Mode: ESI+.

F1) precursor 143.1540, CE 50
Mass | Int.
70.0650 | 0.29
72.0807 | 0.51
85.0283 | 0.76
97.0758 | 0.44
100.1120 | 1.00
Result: Composition C8H19N2+; not identified further. Retention 7.3 min.
Peak formulas, by exact mass: 70.0650 C4H8N+ loss of C4H11N; 72.0807 C4H10N+ loss of C4H9N; 100.1120 C6H14N+ loss of C2H5N

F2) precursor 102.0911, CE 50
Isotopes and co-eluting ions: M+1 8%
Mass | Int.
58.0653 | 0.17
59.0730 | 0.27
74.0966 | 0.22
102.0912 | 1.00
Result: Composition C5H12NO+; not identified further. May be an in-source fragment. Retention 7.5 min.
Peak formulas, by exact mass: 58.0653 C3H8N+ loss of C2H4O; 74.0966 C4H12N+ loss of CO; 102.0912 C5H12NO+ precursor

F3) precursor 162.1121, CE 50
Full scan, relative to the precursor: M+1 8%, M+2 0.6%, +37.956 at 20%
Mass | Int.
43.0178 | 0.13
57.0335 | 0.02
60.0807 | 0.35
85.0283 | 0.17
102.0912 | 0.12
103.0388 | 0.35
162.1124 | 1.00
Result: Composition C7H16NO3+; not identified further. Likely class: Organonitrogen compounds. Retention 7.5 min.
Peak formulas, by exact mass: 43.0178 C2H3O+ loss of C5H13NO2; 57.0335 C3H5O+ loss of C4H11NO2; 60.0807 C3H10N+ loss of C4H6O3; 85.0283 C4H5O2+ loss of C3H11NO; 102.0912 C5H12NO+ loss of C2H4O2; 103.0388 C4H7O3+ loss of C3H9N; 162.1124 C7H16NO3+ precursor

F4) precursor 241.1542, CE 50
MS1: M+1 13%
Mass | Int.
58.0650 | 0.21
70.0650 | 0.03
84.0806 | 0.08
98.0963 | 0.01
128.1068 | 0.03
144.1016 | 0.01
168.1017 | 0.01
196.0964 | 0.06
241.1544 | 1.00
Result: Composition C12H21N2O3+; not identified further. Likely class: Carboxylic acids and derivatives. Retention 7.5 min.
Peak formulas, by exact mass: 58.0650 C3H8N+ loss of C9H13NO3; 70.0650 C4H8N+ loss of C8H13NO3; 84.0806 C5H10N+ loss of C7H11NO3; 98.0963 C6H12N+ loss of C6H9NO3; 128.1068 C7H14NO+ loss of C5H7NO2; 144.1016 C7H14NO2+ loss of C5H7NO; 168.1017 C9H14NO2+ loss of C3H7NO; 196.0964 C10H14NO3+ loss of C2H7N; 241.1544 C12H21N2O3+ precursor
Possible structures (probability): N,N-dimethyl-prolyl-proline, C[N+]1(C)CCCC1C(=O)N1CCCC1C(=O)O as [M]+, p=30%; CN(C)CCC=CC(=O)N1CCCC1C(=O)O as [M+H]+ (in silico), p=3%; other, p=67%

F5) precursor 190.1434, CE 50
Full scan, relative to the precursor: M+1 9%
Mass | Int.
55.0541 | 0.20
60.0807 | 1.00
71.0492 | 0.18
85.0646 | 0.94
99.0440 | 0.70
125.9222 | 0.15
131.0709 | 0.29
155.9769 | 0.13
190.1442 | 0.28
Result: Composition C9H20NO3+; not identified further. Retention 7.5 min.
Peak formulas, by exact mass: 55.0541 C4H7+ loss of C5H13NO3; 60.0807 C3H10N+ loss of C6H10O3; 71.0492 C4H7O+ loss of C5H13NO2; 85.0646 C5H9O+ loss of C4H11NO2; 99.0440 C5H7O2+ loss of C4H13NO; 131.0709 C6H11O3+ loss of C3H9N; 190.1442 C9H20NO3+ precursor

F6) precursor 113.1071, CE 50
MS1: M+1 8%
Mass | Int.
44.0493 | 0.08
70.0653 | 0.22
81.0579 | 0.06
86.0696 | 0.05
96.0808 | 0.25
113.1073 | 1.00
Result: Composition C6H13N2+; not identified further. Retention 7.5 min.
Peak formulas, by exact mass: 44.0493 C2H6N+ loss of C4H7N; 70.0653 C4H8N+ loss of C2H5N; 96.0808 C6H10N+ loss of NH3; 113.1073 C6H13N2+ precursor

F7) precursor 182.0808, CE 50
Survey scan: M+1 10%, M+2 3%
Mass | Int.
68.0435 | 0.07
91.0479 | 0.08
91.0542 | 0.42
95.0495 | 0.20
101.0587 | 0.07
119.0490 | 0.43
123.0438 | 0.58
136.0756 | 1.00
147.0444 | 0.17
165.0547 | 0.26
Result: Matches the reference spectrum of Tyrosine. Formula C9H11NO3, ion [M+H]+, structure NC(Cc1ccc(O)cc1)C(=O)O. A positional isomer or stereoisomer could give the same spectrum. Belongs to Carboxylic acids and derivatives. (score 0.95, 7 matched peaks). Retention 7.6 min.
Peak formulas, by exact mass: 91.0542 C7H7+ loss of C2H5NO3; 95.0495 C6H7O+ loss of C3H5NO2; 119.0490 C8H7O+ loss of CH5NO2; 123.0438 C7H7O2+ loss of C2H5NO; 136.0756 C8H10NO+ loss of CH2O2; 147.0444 C9H7O2+ loss of H2O + NH3; 165.0547 C9H9O3+ loss of NH3

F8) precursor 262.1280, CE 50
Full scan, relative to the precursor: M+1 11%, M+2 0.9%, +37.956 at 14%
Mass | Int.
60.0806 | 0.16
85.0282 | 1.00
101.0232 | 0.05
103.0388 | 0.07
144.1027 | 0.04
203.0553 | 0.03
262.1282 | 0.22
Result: Lipid CAR 4:1;O2 (C11H19NO6, [M+H]+), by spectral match. Only the carbons, unsaturation and extra oxygens of the chain are known. Belongs to acylcarnitine. Retention 7.6 min.
Peak formulas, by exact mass: 60.0806 C3H10N+; 85.0282 C4H5O2+ loss of C7H15NO4; 101.0232 C4H5O3+ loss of C7H15NO3; 103.0388 C4H7O3+ loss of C7H13NO3; 144.1027 C7H14NO2+ loss of C4H6O4; 203.0553 C8H11O6+ loss of C3H9N; 262.1282 C11H20NO6+ precursor

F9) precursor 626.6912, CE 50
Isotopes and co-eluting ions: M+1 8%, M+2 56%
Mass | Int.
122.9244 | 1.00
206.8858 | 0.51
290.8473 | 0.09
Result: Not annotated. Retention 7.7 min.

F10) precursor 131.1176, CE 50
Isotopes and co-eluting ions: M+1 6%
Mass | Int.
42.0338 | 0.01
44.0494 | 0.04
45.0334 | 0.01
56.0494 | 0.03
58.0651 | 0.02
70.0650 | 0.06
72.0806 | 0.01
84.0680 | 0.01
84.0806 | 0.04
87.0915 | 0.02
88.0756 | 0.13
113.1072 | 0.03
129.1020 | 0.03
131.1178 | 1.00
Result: [M+H]+, C6H14N2O, OCCN1CCNCC1, 1-Piperazineethanol [level 2]. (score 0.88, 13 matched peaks). Retention 7.7 min.
Peak formulas, by exact mass: 42.0338 C2H4N+ loss of C4H11NO; 44.0494 C2H6N+ loss of C4H9NO; 45.0334 C2H5O+ loss of C4H10N2; 56.0494 C3H6N+ loss of C3H9NO; 58.0651 C3H8N+ loss of C3H7NO; 70.0650 C4H8N+ loss of C2H7NO; 72.0806 C4H10N+ loss of C2H5NO; 84.0806 C5H10N+ loss of CH5NO; 87.0915 C4H11N2+ loss of C2H4O; 88.0756 C4H10NO+ loss of C2H5N; 113.1072 C6H13N2+ loss of H2O; 131.1178 C6H15N2O+ precursor

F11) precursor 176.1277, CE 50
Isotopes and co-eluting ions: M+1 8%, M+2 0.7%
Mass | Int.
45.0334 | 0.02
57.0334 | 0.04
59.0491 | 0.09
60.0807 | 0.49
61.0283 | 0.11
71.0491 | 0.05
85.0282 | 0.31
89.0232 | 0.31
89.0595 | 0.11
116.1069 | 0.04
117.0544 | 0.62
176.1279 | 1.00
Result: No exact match. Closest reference: Carnitine, C[N+](C)(C)CC(O)CC(=O)[O-] ([M+H]+ 162.1125), shifted by +14.0157 (+CH2). Formula C8H17NO3, [M+H]+. Treat the relationship as a lead only. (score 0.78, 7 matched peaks). Retention 7.8 min.
Peak formulas, by exact mass: 57.0334 C3H5O+ loss of C5H13NO2; 60.0807 C3H10N+ loss of C5H8O3; 61.0283 C2H5O2+ loss of C6H13NO; 71.0491 C4H7O+ loss of C4H11NO2; 85.0282 C4H5O2+ loss of C4H13NO; 116.1069 C6H14NO+ loss of C2H4O2; 117.0544 C5H9O3+ loss of C3H9N; 176.1279 C8H18NO3+ precursor

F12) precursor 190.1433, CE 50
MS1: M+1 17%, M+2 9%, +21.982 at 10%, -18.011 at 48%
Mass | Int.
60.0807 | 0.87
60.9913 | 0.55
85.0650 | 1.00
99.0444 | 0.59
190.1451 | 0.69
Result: Composition C9H20NO3+; not identified further. Retention 7.9 min.
Peak formulas, by exact mass: 60.0807 C3H10N+ loss of C6H10O3; 60.9913 CHO3+ loss of C8H19N; 85.0650 C5H9O+ loss of C4H11NO2; 99.0444 C5H7O2+ loss of C4H13NO; 190.1451 C9H20NO3+ precursor

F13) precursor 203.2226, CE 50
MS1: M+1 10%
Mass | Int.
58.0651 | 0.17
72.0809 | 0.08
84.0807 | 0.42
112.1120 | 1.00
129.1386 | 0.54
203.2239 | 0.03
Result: C10H26N4, seen as [M+H]+. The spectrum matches Spermine, NCCCNCCCCNCCCN (MSI level 2). Isomers are not excluded. (Organic nitrogen compounds / Organonitrogen compounds). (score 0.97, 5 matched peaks). Retention 7.9 min.
Peak formulas, by exact mass: 58.0651 C3H8N+ loss of C7H19N3; 72.0809 C4H10N+ loss of C6H17N3; 84.0807 C5H10N+ loss of C5H17N3; 129.1386 C7H17N2+ from *CCCCNCCCN; 203.2239 C10H27N4+ precursor

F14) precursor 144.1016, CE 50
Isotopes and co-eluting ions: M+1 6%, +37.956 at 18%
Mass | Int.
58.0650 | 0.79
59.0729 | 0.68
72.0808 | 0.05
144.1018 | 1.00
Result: Composition C7H14NO2+; not identified further. Retention 7.9 min.
Peak formulas, by exact mass: 58.0650 C3H8N+ loss of C4H6O2; 72.0808 C4H10N+ loss of C3H4O2; 144.1018 C7H14NO2+ precursor
Possible structures for C7H14NO2 [M]+ (probability): trimethyl-(2-oxooxolan-3-yl)azanium, C[N+](C)(C)C1CCOC1=O, p=15%; 4-(trimethylammonio)but-2-enoate, C[N+](C)(C)CC=CC(=O)O, p=7%; other, p=78%

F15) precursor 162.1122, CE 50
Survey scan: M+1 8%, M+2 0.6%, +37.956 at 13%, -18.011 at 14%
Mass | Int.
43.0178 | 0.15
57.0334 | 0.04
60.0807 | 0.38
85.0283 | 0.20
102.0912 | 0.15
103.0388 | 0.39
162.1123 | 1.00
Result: Composition C7H16NO3+; not identified further. Likely class: Organonitrogen compounds. Retention 7.9 min.
Peak formulas, by exact mass: 43.0178 C2H3O+ loss of C5H13NO2; 57.0334 C3H5O+ loss of C4H11NO2; 60.0807 C3H10N+ loss of C4H6O3; 85.0283 C4H5O2+ loss of C3H11NO; 102.0912 C5H12NO+ loss of C2H4O2; 103.0388 C4H7O3+ loss of C3H9N; 162.1123 C7H16NO3+ precursor

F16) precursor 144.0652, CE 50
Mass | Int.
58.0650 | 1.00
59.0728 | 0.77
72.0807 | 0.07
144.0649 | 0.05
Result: Composition C6H10NO3+; not identified further. Retention 7.9 min.
Peak formulas, by exact mass: 58.0650 C3H8N+ loss of C3H2O3; 72.0807 C4H10N+ loss of C2O3; 144.0649 C6H10NO3+ precursor

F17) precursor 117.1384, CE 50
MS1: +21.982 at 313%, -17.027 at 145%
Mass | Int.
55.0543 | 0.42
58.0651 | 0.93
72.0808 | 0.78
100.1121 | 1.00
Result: C6H17N2+; most likely C6H16N2 as [M+H]+. No structure assigned. Likely class: Organonitrogen compounds. Retention 7.9 min.
Peak formulas, by exact mass: 55.0543 C4H7+ loss of C2H10N2; 58.0651 C3H8N+ loss of C3H9N; 72.0808 C4H10N+ loss of C2H7N; 100.1121 C6H14N+ loss of NH3

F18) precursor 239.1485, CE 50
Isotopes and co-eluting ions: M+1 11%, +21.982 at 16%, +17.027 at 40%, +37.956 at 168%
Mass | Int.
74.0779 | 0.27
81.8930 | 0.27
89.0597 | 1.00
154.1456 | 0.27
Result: Composition C10H23O6+; not identified further. Retention 8.0 min.
Peak formulas, by exact mass: 89.0597 C4H9O2+ loss of C6H14O4
Possible structures for C10H22O6 [M+H]+ (probability): pentaethylene glycol, OCCOCCOCCOCCOCCO, p=46%; other, p=54%

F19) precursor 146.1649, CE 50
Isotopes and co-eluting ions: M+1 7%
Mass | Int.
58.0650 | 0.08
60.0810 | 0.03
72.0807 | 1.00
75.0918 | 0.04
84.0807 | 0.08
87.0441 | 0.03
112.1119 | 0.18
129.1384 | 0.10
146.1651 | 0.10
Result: Neutral formula C7H19N3 ([M+H]+); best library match spermidine, SMILES NCCCCNCCCN. Stereochemistry is not determined. Compound class: Organic nitrogen compounds / Organonitrogen compounds. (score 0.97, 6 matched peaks). Retention 8.0 min.
Peak formulas, by exact mass: 58.0650 C3H8N+ loss of C4H12N2; 72.0807 C4H10N+ from *CCCCN; 75.0918 C3H11N2+ loss of C4H9N; 129.1384 C7H17N2+ loss of NH3; 146.1651 C7H20N3+ precursor

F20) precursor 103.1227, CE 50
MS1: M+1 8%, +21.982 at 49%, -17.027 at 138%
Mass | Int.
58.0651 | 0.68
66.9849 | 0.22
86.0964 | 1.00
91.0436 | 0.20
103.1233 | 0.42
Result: C5H15N2+; most likely C5H14N2 as [M+H]+. No structure assigned. Likely class: Organonitrogen compounds. Retention 8.0 min.
Peak formulas, by exact mass: 58.0651 C3H8N+ loss of C2H7N; 86.0964 C5H12N+ loss of NH3; 103.1233 C5H15N2+ precursor
Possible structures for C5H14N2 [M+H]+ (probability): Dimethylaminopropylamine, CN(C)CCCN, p=35%; Cadaverine, NCCCCCN, p=3%; other, p=62%

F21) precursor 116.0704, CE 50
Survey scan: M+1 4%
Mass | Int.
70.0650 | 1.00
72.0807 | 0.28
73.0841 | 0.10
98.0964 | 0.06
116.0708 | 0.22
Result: [M+H]+ of C5H9NO2: Proline, O=C(O)C1CCCN1. Likely class: Carboxylic acids and derivatives. Retention 8.3 min.
Peak formulas, by exact mass: 70.0650 C4H8N+ pyrrolinium (proline/pyrrolidine immonium); 72.0807 C4H10N+ loss of CO2; 116.0708 C5H10NO2+ precursor
Possible structures for C5H9NO2 [M+H]+ (probability): Proline, O=C(O)C1CCCN1, p=95%; other, p=5%

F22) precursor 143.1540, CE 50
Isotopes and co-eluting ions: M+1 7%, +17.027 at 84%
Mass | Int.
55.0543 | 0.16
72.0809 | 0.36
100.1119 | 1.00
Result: Composition C8H19N2+; not identified further. Retention 8.3 min.
Peak formulas, by exact mass: 55.0543 C4H7+ loss of C4H12N2; 72.0809 C4H10N+ loss of C4H9N; 100.1119 C6H14N+ loss of C2H5N

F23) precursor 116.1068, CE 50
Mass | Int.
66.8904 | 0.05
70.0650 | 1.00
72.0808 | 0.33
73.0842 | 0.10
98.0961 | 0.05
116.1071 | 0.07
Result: Composition C6H14NO+; not identified further. Retention 8.3 min.
Peak formulas, by exact mass: 70.0650 C4H8N+ loss of C2H6O; 72.0808 C4H10N+ loss of C2H4O; 98.0961 C6H12N+ loss of H2O; 116.1071 C6H14NO+ precursor

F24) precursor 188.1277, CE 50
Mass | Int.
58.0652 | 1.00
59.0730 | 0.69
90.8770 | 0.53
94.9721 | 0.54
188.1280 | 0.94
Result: Composition C9H18NO3+; not identified further. Retention 8.3 min.
Peak formulas, by exact mass: 58.0652 C3H8N+ loss of C6H10O3; 188.1280 C9H18NO3+ precursor

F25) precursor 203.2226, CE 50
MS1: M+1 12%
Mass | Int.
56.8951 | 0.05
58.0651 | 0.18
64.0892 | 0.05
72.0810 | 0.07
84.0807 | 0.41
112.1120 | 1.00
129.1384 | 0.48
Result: [M+H]+ of Spermine (C10H26N4); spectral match. NCCCNCCCCNCCCN Isomers are not excluded. Belongs to Organic nitrogen compounds / Organonitrogen compounds. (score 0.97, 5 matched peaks). Retention 8.6 min.
Peak formulas, by exact mass: 58.0651 C3H8N+ loss of C7H19N3; 72.0810 C4H10N+ loss of C6H17N3; 84.0807 C5H10N+ loss of C5H17N3; 129.1384 C7H17N2+ from *CCCCNCCCN

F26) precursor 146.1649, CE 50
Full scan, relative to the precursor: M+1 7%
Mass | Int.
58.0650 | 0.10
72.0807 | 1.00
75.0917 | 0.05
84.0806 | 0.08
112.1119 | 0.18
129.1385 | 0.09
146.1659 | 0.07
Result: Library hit: spermidine; C7H19N3; [M+H]+; NCCCCNCCCN. No standard was run, so an isomer is possible. Belongs to Organic nitrogen compounds / Organonitrogen compounds. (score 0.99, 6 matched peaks). Retention 8.6 min.
Peak formulas, by exact mass: 58.0650 C3H8N+ loss of C4H12N2; 72.0807 C4H10N+ from *CCCCN; 75.0917 C3H11N2+ loss of C4H9N; 129.1385 C7H17N2+ loss of NH3; 146.1659 C7H20N3+ precursor

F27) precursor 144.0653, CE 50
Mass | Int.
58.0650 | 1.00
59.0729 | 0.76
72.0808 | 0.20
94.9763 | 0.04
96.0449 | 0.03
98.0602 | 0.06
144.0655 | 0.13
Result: Composition C6H10NO3+; not identified further. Retention 8.6 min.
Peak formulas, by exact mass: 58.0650 C3H8N+ loss of C3H2O3; 72.0808 C4H10N+ loss of C2O3; 98.0602 C5H8NO+ loss of CH2O2; 144.0655 C6H10NO3+ precursor

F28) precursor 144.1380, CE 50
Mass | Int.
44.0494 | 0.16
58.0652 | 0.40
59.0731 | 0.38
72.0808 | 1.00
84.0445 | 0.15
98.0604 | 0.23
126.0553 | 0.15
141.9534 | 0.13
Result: Composition C8H18NO+; not identified further. Retention 8.7 min.
Peak formulas, by exact mass: 44.0494 C2H6N+ loss of C6H12O; 58.0652 C3H8N+ loss of C5H10O; 72.0808 C4H10N+ loss of C4H8O
Possible structures for C8H18NO [M]+ (probability): Butyro-betaine, CCCC(=O)C[N+](C)(C)C, p=7%; CC(=O)C(C)C[N+](C)(C)C (in silico), p=3%; CCC(=O)C(C)[N+](C)(C)C (in silico), p=3%; other, p=87%

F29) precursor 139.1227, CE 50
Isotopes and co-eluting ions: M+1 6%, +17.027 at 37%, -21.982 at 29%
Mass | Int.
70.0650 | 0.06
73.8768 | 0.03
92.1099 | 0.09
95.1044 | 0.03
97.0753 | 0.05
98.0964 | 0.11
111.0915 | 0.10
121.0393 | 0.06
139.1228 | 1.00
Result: Composition C8H15N2+; not identified further. Retention 8.8 min.
Peak formulas, by exact mass: 70.0650 C4H8N+ loss of C4H7N; 97.0753 C5H9N2+ loss of C3H6; 98.0964 C6H12N+ loss of C2H3N; 111.0915 C6H11N2+ loss of C2H4; 139.1228 C8H15N2+ precursor

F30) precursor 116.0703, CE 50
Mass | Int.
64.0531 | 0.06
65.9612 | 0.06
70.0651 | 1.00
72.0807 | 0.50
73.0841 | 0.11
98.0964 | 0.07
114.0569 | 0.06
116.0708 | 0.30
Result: Composition C5H10NO2+; not identified further. Likely class: Carboxylic acids and derivatives. May be an in-source fragment. Retention 8.8 min.
Peak formulas, by exact mass: 70.0651 C4H8N+ loss of CH2O2; 72.0807 C4H10N+ loss of CO2; 116.0708 C5H10NO2+ precursor

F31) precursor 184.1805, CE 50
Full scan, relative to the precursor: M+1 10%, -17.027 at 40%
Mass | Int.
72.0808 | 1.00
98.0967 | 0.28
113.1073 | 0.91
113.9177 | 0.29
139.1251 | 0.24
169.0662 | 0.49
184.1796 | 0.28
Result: Composition C10H22N3+; not identified further. Retention 8.8 min.
Peak formulas, by exact mass: 72.0808 C4H10N+ loss of C6H12N2; 98.0967 C6H12N+ loss of C4H10N2; 113.1073 C6H13N2+ loss of C4H9N; 184.1796 C10H22N3+ precursor

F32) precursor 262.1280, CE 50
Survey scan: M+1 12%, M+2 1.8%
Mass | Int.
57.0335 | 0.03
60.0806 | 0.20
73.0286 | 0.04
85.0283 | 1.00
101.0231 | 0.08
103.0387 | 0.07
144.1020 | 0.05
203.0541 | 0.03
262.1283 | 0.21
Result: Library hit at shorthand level: CAR 4:1;O2 | C11H19NO6 | [M+H]+. Only the carbons, unsaturation and extra oxygens of the chain are known. Belongs to acylcarnitine. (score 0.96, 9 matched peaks). Retention 8.9 min.
Peak formulas, by exact mass: 57.0335 C3H5O+; 60.0806 C3H10N+; 73.0286 C3H5O2+ loss of C8H15NO4; 85.0283 C4H5O2+ loss of C7H15NO4; 101.0231 C4H5O3+ loss of C7H15NO3; 103.0387 C4H7O3+ loss of C7H13NO3; 144.1020 C7H14NO2+ loss of C4H6O4; 203.0541 C8H11O6+ loss of C3H9N; 262.1283 C11H20NO6+ precursor

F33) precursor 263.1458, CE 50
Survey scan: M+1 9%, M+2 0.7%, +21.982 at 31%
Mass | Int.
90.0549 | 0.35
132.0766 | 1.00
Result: Composition C8H19N6O4+; not identified further. Likely class: Carboxylic acids and derivatives. Retention 9.0 min.
Peak formulas, by exact mass: 90.0549 C3H8NO2+ loss of C5H11N5O2; 132.0766 C4H10N3O2+ loss of C4H9N3O2

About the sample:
Sample origin: Homo sapiens (uninfected)
Acquired on: Thermo Orbitrap Exploris 240
Sample: dose: 41 µM; time: 8 h; material: red blood cells; health: uninfected; chromatography: HILIC; Atlantis Premier BEH Z-HILIC (100 x 2.1mm, 1.7um)
Study: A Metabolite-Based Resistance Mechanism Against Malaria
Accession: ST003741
